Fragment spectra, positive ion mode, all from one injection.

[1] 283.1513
    [177.088,100] [C7H9N6+]
    [207.100,97] [C8H11N6O+ (loss of C3H8O2)]
    [283.150,12] [precursor]
    [253.137,9]
    [208.103,7]
    [254.151,5]
    [231.208,5]
    [178.091,5]
    [240.265,4]
    [218.927,4]
Assignment: Composition C11H19N6O3+; not identified further. Possibly formed in the source. Confidence 0.90. It comes off at 234 s.

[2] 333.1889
    [225.109,100] [C10H15N3O3+•]
    [163.072,47]
    [301.167,29]
    [195.096,17]
    [165.087,17] [C5H13N2O4+]
    [177.093,12]
    [226.114,11]
    [164.074,10]
    [239.123,8]
    [271.142,7] [C11H19N4O4+ (loss of CH6N2O)]
Assignment: Ion C12H25N6O5+, likely [M+H]+ of C12H24N6O5; structure open. Confidence 0.94. It comes off at 197 s.
Structure candidates for C12H24N6O5 [M+H]+, most likely first: COCN(COC)c1nc(NCO)nc(N(COC)COC)n1, p=0.47; COCNc1nc(N(CO)COC)nc(N(COC)COC)n1, p=0.30; something else, p=0.23

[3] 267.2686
    [95.085,100] [C7H11+]
    [109.101,55] [C8H13+]
    [97.101,51] [C7H13+]
    [123.116,50] [C9H15+]
    [267.267,45] [precursor]
    [85.100,37] [C6H13+]
    [111.116,36] [C8H15+]
    [83.085,32] [C6H11+]
    [81.070,31] [C6H9+]
    [137.136,22]
Assignment: Composition C18H35O+; not identified further. Confidence 1.00. It comes off at 487 s.

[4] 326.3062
    [285.277,100] [C18H37O2+ (loss of C2H3N)]
    [267.268,67] [C18H35O+ (loss of C2H5NO)]
    [286.282,22]
    [268.273,14]
    [326.302,12] [precursor]
    [139.149,12]
    [97.103,10]
    [168.183,10]
    [117.086,10]
    [303.292,10]
Assignment: Composition C20H40NO2+; not identified further. Confidence 0.98. It comes off at 488 s.

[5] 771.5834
    [173.154,100] [C10H21O2+]
    [231.195,56] [C13H27O3+]
    [115.111,32] [C7H15O+]
    [174.156,17]
    [771.581,14] [precursor]
    [347.272,11] [C26H35+]
    [175.134,9]
    [349.260,9] [C18H37O6+]
    [232.199,9]
    [769.674,8]
Assignment: Composition C40H83O13+; not identified further. Class: Organooxygen compounds. Confidence 0.96. It comes off at 430 s.
Structure candidates for C40H82O13 [M+H]+, most likely first: CCCCOC(C)COC(C)COC(C)COC(C)COC(C)COC(C)COC(C)COC(C)COC(C)COC(C)COC(C)COC(C)CO, p=0.18; CCCCOCC(C)OCC(C)OCC(C)OCC(C)OCC(C)OCC(C)OCC(C)OCC(C)OCC(C)OCC(C)OCC(C)OCC(C)O, p=0.17; CCCCOCCCOCCCOCCCOCCCOCCCOCCCOCCCOCCCOCCCOCCCOCCCOCCCO, p=0.05; something else, p=0.60

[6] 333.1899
    [225.110,100] [C10H15N3O3+•]
    [163.072,98]
    [239.126,45] [C9H15N6O2+ (loss of C3H10O3)]
    [301.166,39]
    [195.099,14] [C6H15N2O5+]
    [164.076,13]
    [226.110,11]
    [165.089,10] [C6H9N6+]
    [271.153,8]
    [325.991,7]
Assignment: Ion C12H25N6O5+, likely [M+H]+ of C12H24N6O5; structure open. Confidence 0.95. It comes off at 184 s.
Structure candidates for C12H24N6O5 [M+H]+, most likely first: COCN(COC)c1nc(NCO)nc(N(COC)COC)n1, p=0.47; COCNc1nc(N(CO)COC)nc(N(COC)COC)n1, p=0.30; something else, p=0.23

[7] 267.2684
    [95.085,100] [C7H11+]
    [85.101,40] [C6H13+]
    [109.099,30]
    [97.100,28] [C7H13+]
    [83.085,27] [C6H11+]
    [81.070,24] [C6H9+]
    [99.116,16] [C7H15+]
    [151.148,16] [C11H19+]
    [111.114,14]
    [137.136,12]
Assignment: Composition C18H35O+; not identified further. Confidence 1.00. It comes off at 484 s.
Structure candidates for C18H36O2 [M+H-H2O]+, most likely first: stearic acid, CCCCCCCCCCCCCCCCCC(=O)O, p=0.10; something else, p=0.90

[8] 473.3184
    [473.318,100] [precursor]
    [361.193,95] [C21H30O3P+]
    [417.252,43] [C25H38O3P+ (loss of C4H8)]
    [305.131,37] [C17H22O3P+]
    [249.064,35]
    [362.198,22]
    [418.263,16] [C25H39O3P+•]
    [306.135,8]
    [250.071,6]
    [111.115,4]
Assignment: Ion C29H46O3P+, likely [M+H]+ of C29H45O3P; structure open. Class: Benzene and substituted derivatives. Confidence 0.92. It comes off at 495 s.
Structure candidates for C29H45O3P [M+H]+, most likely first: CC(C)(C)c1ccc(OP(C)(=O)Oc2ccc(C(C)(C)C)cc2C(C)(C)C)c(C(C)(C)C)c1, p=0.25; bis(2,4-ditert-butylphenyl) methyl phosphite, COP(Oc1ccc(C(C)(C)C)cc1C(C)(C)C)Oc1ccc(C(C)(C)C)cc1C(C)(C)C, p=0.14; Cc1cc(C(C)(C)C)c(OP(O)Oc2ccc(C(C)(C)C)cc2C(C)(C)C)c(C(C)(C)C)c1, p=0.11; something else, p=0.50

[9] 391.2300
    [283.151,100] [C13H21N3O4+•]
    [177.088,86]
    [207.098,62]
    [359.205,44] [C14H27N6O5+ (loss of CH4O)]
    [284.156,15]
    [360.208,12]
    [329.192,11] [C13H25N6O4+ (loss of C2H6O2)]
    [253.143,9]
    [377.213,6] [C14H29N6O6+ (loss of CH2)]
    [327.887,5]
Assignment: C15H30N6O6, [M+H]+: Hexa(methoxymethyl)melamine or an isomer (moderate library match). COCN(COC)c1nc(N(COC)COC)nc(N(COC)COC)n1. Belongs to Organic nitrogen compounds / Organonitrogen compounds. It comes off at 232 s.

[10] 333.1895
    [163.071,100] [C5H11N2O4+]
    [225.111,48] [C10H15N3O3+•]
    [301.164,19]
    [239.125,18] [C9H15N6O2+ (loss of C3H10O3)]
    [271.149,18] [C10H19N6O3+ (loss of C2H6O2)]
    [226.112,11]
    [177.086,11] [C6H13N2O4+]
    [195.095,10]
    [193.082,8] [C6H13N2O5+]
    [268.910,7]
Assignment: Ion C12H25N6O5+, likely [M+H]+ of C12H24N6O5; structure open. Confidence 0.94. It comes off at 193 s.
Structure candidates for C12H24N6O5 [M+H]+, most likely first: COCN(COC)c1nc(NCO)nc(N(COC)COC)n1, p=0.47; COCNc1nc(N(CO)COC)nc(N(COC)COC)n1, p=0.30; something else, p=0.23

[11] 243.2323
    [75.044,100] [C3H7O2+]
    [85.100,30] [C6H13+]
    [99.117,14] [C7H15+]
    [113.133,10] [C8H17+]
    [127.146,10]
    [76.045,6]
    [202.185,2]
Assignment: Composition C15H31O2+; not identified further. Confidence 1.00. It comes off at 471 s.
Structure candidates for C15H30O2 [M+H]+, most likely first: Dodecyl propionate, CCCCCCCCCCCCOC(=O)CC, p=0.29; something else, p=0.71

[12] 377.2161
    [207.097,100] [C7H15N2O5+]
    [177.087,79]
    [269.136,68] [C12H19N3O4+•]
    [283.152,57] [C11H19N6O3+ (loss of C3H10O3)]
    [163.072,50]
    [239.126,40]
    [345.191,36]
    [315.178,14]
    [346.190,13]
    [193.079,10]
Assignment: Level 3: C14H28N6O6 | [M+H]+ | COCN(CO)c1nc(N(COC)COC)nc(N(COC)COC)n1 or isomer. It comes off at 210 s.

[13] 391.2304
    [177.090,100] [C9H11N3O+•]
    [283.149,68]
    [207.100,58]
    [359.199,23]
    [389.231,23]
    [208.103,15]
    [355.319,13]
    [301.164,13] [C13H23N3O5+•]
    [209.096,12]
    [377.210,11]
Assignment: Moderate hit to Hexa(methoxymethyl)melamine, COCN(COC)c1nc(N(COC)COC)nc(N(COC)COC)n1; C15H30N6O6 as [M+H]+. The formula is firmer than the structure. Compound class: Organic nitrogen compounds / Organonitrogen compounds. It comes off at 572 s.

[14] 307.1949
    [120.995,100] [C3H5O3S+]
    [102.986,18] [C3H3O2S+]
    [139.006,16] [C3H7O4S+]
    [307.194,4] [precursor]
    [85.100,3]
    [122.991,3]
    [121.995,3]
    [127.148,2]
    [97.099,2]
    [111.116,2]
Assignment: Ion C15H31O4S+, likely [M+H]+ of C15H30O4S; structure open. Class: Sulfonyls. Confidence 0.97. It comes off at 451 s.

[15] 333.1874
    [163.073,100] [C6H7N6+]
    [225.109,69] [C10H15N3O3+•]
    [301.164,60] [C11H21N6O4+ (loss of CH4O)]
    [164.069,19] [C7H8N4O+•]
    [302.162,18]
    [177.086,16] [C6H13N2O4+]
    [195.103,16]
    [149.063,13]
    [226.113,11]
    [239.098,11]
Assignment: Ion C12H25N6O5+, likely [M+H]+ of C12H24N6O5; structure open. Confidence 0.91. It comes off at 191 s.
Structure candidates for C12H24N6O5 [M+H]+, most likely first: COCN(COC)c1nc(NCO)nc(N(COC)COC)n1, p=0.47; COCNc1nc(N(CO)COC)nc(N(COC)COC)n1, p=0.30; something else, p=0.23

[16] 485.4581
    [75.045,100] [C3H7O2+]
    [442.278,72]
    [243.231,64] [C15H31O2+]
    [169.195,38] [C12H25+]
    [85.102,33] [C6H13+]
    [99.117,18] [C7H15+]
    [443.283,16]
    [444.284,16]
    [113.130,15]
    [167.018,8]
Assignment: Composition C30H61O4+; not identified further. Confidence 0.99. It comes off at 471 s.

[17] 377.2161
    [177.087,100]
    [207.097,88]
    [269.134,74]
    [283.152,45] [C11H19N6O3+ (loss of C3H10O3)]
    [163.074,38]
    [239.123,29] [C8H19N2O6+]
    [345.190,25]
    [284.154,14]
    [315.182,12]
    [346.190,9]
Assignment: [M+H]+ of C14H28N6O6; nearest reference COCN(CO)c1nc(N(COC)COC)nc(N(COC)COC)n1, or a close isomer. It comes off at 205 s.

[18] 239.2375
    [95.085,100] [C7H11+]
    [109.100,53] [C8H13+]
    [83.086,45] [C6H11+]
    [123.116,44] [C9H15+]
    [239.235,42] [precursor]
    [81.070,32] [C6H9+]
    [85.101,30] [C6H13+]
    [97.101,21] [C7H13+]
    [221.231,15]
    [99.115,10]
Assignment: Composition C16H31O+; not identified further. Class: Fatty Acyls. Confidence 1.00. It comes off at 451 s.

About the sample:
Sample origin: Homo sapiens
MS platform: maXis
Preparation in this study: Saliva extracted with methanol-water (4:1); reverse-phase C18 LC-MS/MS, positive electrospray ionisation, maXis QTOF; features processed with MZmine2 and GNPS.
Sample metadata: material: saliva; clinical group: healthy, caries free; method: C18 reverse phase, ESI positive, maXis; extract: methanol-water (4:1); dentition stage: Mixed
Data set: Children Saliva
